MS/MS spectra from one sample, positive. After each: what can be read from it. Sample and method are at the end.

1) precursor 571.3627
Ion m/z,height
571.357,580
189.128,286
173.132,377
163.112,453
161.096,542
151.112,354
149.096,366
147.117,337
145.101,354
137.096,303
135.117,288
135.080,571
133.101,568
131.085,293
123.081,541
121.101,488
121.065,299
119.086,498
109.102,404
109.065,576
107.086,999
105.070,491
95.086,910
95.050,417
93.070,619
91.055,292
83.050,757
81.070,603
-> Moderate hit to carbenoxolone, CC1(C(=O)O)CCC2(C)CCC3(C)C(=CC(=O)C4C5(C)CCC(OC(=O)CCC(=O)O)C(C)(C)C5CCC43C)C2C1; C34H50O7 as [M+H]+. The formula is firmer than the structure. (Lipids and lipid-like molecules / Prenol lipids). Eluted at 11.8 min.
Annotated peaks: 81.070 C6H9+ | 83.050 C5H7O+ | 91.055 C7H7+ | 93.070 C7H9+ | 95.050 C6H7O+ | 95.086 C7H11+ | 105.070 C8H9+ | 107.086 C8H11+ | 109.065 C7H9O+ | 109.102 C8H13+ | 119.086 C9H11+ | 121.065 C8H9O+ | 121.101 C9H13+ | 123.081 C8H11O+ | 131.085 C10H11+ | 133.101 C10H13+ | 135.080 C9H11O+ | 135.117 C10H15+ | 145.101 C11H13+ | 147.117 C11H15+ | 149.096 C10H13O+ | 161.096 C11H13O+ | 163.112 C11H15O+ | 173.132 C13H17+ | 189.128 C13H17O+

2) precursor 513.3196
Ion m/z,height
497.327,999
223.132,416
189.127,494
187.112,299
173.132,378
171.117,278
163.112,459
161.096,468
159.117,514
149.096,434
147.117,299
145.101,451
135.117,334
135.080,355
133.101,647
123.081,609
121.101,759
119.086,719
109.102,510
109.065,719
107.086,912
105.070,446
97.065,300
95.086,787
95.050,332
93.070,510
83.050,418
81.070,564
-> Level 3: related to the [M+H]+ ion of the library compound, CC1(C(=O)O)CCC2(C)CCC3(C)C(=C2C1)CC(=O)C1C2(C)CCC(=O)C(C)(C)C2CCC13C, with +CO2 (+43.9898 Da). Ion C31H45O6+, neutral C31H44O6. The formula is firmer than the structure. Eluted at 11.9 min.
Annotated peaks: 81.070 C6H9+ | 83.050 C5H7O+ | 93.070 C7H9+ | 95.086 C7H11+ | 105.070 C8H9+ | 107.086 C8H11+ | 109.065 C7H9O+ | 109.102 C8H13+ | 119.086 C9H11+ | 121.101 C9H13+ | 123.081 C8H11O+ | 133.101 C10H13+ | 135.080 C9H11O+ | 135.117 C10H15+ | 145.101 C11H13+ | 147.117 C11H15+ | 149.096 C10H13O+ | 159.117 C12H15+ | 161.096 C11H13O+ | 163.112 C11H15O+ | 171.117 C13H15+ | 173.132 C13H17+

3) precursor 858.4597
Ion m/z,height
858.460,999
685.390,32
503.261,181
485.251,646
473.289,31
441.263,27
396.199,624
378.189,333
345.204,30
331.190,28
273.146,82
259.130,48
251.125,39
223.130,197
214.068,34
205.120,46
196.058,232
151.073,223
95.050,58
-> No confident match or formula. Eluted at 12.0 min.

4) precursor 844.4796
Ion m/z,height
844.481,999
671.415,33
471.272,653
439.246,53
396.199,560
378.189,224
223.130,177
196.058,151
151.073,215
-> Ion C44H71NNaO13+, likely [M+Na]+ of C44H71NO13; structure open. Class: Macrolides and analogues. Eluted at 12.0 min.
Annotated peaks: 151.073 C7H12NaO2+ | 196.058 C7H11NNaO4+ | 223.130 C11H20NaO3+ | 378.189 C18H29NNaO6+ | 396.199 C18H31NNaO7+ | 439.246 C25H36NaO5+ | 471.272 C26H40NaO6+ | 844.481 C44H71NNaO13+ precursor

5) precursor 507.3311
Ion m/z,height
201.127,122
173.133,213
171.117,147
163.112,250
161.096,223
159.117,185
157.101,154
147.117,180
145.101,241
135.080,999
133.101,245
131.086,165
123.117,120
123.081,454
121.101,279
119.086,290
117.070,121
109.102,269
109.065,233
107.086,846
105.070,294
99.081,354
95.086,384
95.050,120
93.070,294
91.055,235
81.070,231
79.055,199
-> Composition C29H47O7+; not identified further. Eluted at 12.1 min.
Annotated peaks: 79.055 C6H7+ | 81.070 C6H9+ | 91.055 C7H7+ | 93.070 C7H9+ | 95.050 C6H7O+ | 95.086 C7H11+ | 99.081 C6H11O+ | 105.070 C8H9+ | 107.086 C8H11+ | 109.065 C7H9O+ | 109.102 C8H13+ | 117.070 C9H9+ | 119.086 C9H11+ | 121.101 C9H13+ | 123.081 C8H11O+ | 123.117 C9H15+ | 131.086 C10H11+ | 133.101 C10H13+ | 135.080 C9H11O+ | 145.101 C11H13+ | 147.117 C11H15+ | 157.101 C12H13+ | 159.117 C12H15+ | 161.096 C11H13O+ | 163.112 C11H15O+ | 171.117 C13H15+ | 173.133 C13H17+ | 201.127 C14H17O+

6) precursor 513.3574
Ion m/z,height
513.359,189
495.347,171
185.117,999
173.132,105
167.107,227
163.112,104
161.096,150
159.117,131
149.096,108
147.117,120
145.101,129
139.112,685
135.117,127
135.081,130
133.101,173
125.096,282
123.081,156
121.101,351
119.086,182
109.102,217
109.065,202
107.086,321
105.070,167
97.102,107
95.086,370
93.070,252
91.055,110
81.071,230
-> Composition C32H49O5+; not identified further. Class: Prenol lipids. Eluted at 12.1 min.
Annotated peaks: 81.071 C6H9+ | 91.055 C7H7+ | 93.070 C7H9+ | 95.086 C7H11+ | 97.102 C7H13+ | 105.070 C8H9+ | 107.086 C8H11+ | 109.065 C7H9O+ | 109.102 C8H13+ | 119.086 C9H11+ | 121.101 C9H13+ | 123.081 C8H11O+ | 125.096 C8H13O+ | 133.101 C10H13+ | 135.081 C9H11O+ | 135.117 C10H15+ | 139.112 C9H15O+ | 145.101 C11H13+ | 147.117 C11H15+ | 149.096 C10H13O+ | 159.117 C12H15+ | 161.096 C11H13O+ | 163.112 C11H15O+ | 167.107 C10H15O2+ | 173.132 C13H17+ | 185.117 C10H17O3+ | 495.347 C32H47O4+ (loss of H2O) | 513.359 C32H49O5+ precursor

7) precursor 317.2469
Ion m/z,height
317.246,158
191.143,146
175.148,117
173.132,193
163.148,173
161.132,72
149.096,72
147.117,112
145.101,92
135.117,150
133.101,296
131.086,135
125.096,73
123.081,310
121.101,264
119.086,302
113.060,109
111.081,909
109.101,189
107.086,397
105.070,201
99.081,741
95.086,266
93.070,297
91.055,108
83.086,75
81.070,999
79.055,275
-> Ion C21H33O2+, likely [M+H]+ of C21H32O2; structure open. Eluted at 12.2 min.
Annotated peaks: 79.055 C6H7+ | 81.070 C6H9+ | 83.086 C6H11+ | 91.055 C7H7+ | 93.070 C7H9+ | 95.086 C7H11+ | 99.081 C6H11O+ | 105.070 C8H9+ | 107.086 C8H11+ | 109.101 C8H13+ | 111.081 C7H11O+ | 113.060 C6H9O2+ | 119.086 C9H11+ (loss of C12H22O2) | 121.101 C9H13+ (loss of C12H20O2) | 123.081 C8H11O+ (loss of C13H22O) | 125.096 C8H13O+ (loss of C13H20O) | 131.086 C10H11+ (loss of C11H22O2) | 133.101 C10H13+ (loss of C11H20O2) | 135.117 C10H15+ (loss of C11H18O2) | 145.101 C11H13+ (loss of C10H20O2) | 147.117 C11H15+ (loss of C10H18O2) | 149.096 C10H13O+ (loss of C11H20O) | 161.132 C12H17+ (loss of C9H16O2) | 163.148 C12H19+ (loss of C9H14O2) | 173.132 C13H17+ (loss of C8H16O2) | 175.148 C13H19+ (loss of C8H14O2) | 191.143 C13H19O+ (loss of C8H14O) | 317.246 C21H33O2+ precursor

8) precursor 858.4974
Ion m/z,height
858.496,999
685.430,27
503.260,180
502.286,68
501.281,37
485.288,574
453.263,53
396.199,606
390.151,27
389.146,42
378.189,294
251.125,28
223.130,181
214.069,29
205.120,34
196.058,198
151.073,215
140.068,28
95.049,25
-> Ion C45H73NNaO13+, likely [M+Na]+ of C45H73NO13; structure open. Class: Macrolides and analogues. Eluted at 12.4 min.
Annotated peaks: 95.049 C6H7O+ | 140.068 C5H11NNaO2+ | 151.073 C7H12NaO2+ | 196.058 C7H11NNaO4+ | 205.120 C11H18NaO2+ | 214.069 C7H13NNaO5+ | 223.130 C11H20NaO3+ | 378.189 C18H29NNaO6+ | 396.199 C18H31NNaO7+ | 485.288 C27H42NaO6+ | 502.286 C21H44NO12+ | 685.430 C38H62NaO9+ (loss of C7H11NO4) | 858.496 C45H73NNaO13+ precursor
Structure candidates for C45H73NO13 [M+Na]+, most likely first: CC=CC1OC(O)(C(C)C(O)C(C)C2OC(=O)C(OC)=CC(C)=CC(C)C(O)C(CC)CC(C)CC(C)=CC=CC2O)CC(OC2CC(O)C(OC(N)=O)C(C)O2)C1C (in silico): 0.15 | CC=CC1OC(C(C)C(O)C(C)C2OC(=O)C(OC)=CC(C)=CC(C)C(O)C(C)C(O)C(C)CC(C)=CC=CC2OC)CC(OC2CC(O)C(OC(N)=O)C(C)O2)C1C: 0.07 | something else: 0.78

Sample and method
Sample origin: Streptomyces scabies
MS platform: Q Exactive
Study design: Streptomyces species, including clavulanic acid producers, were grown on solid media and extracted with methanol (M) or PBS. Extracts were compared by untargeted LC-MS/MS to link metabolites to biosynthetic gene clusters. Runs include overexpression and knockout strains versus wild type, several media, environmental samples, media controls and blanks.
This injection: medium: OBA; genotype: wild type; extract: methanol
Title: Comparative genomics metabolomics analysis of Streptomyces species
Keywords: Clavulanic acid, Streptomyces, Microbial metabolomics
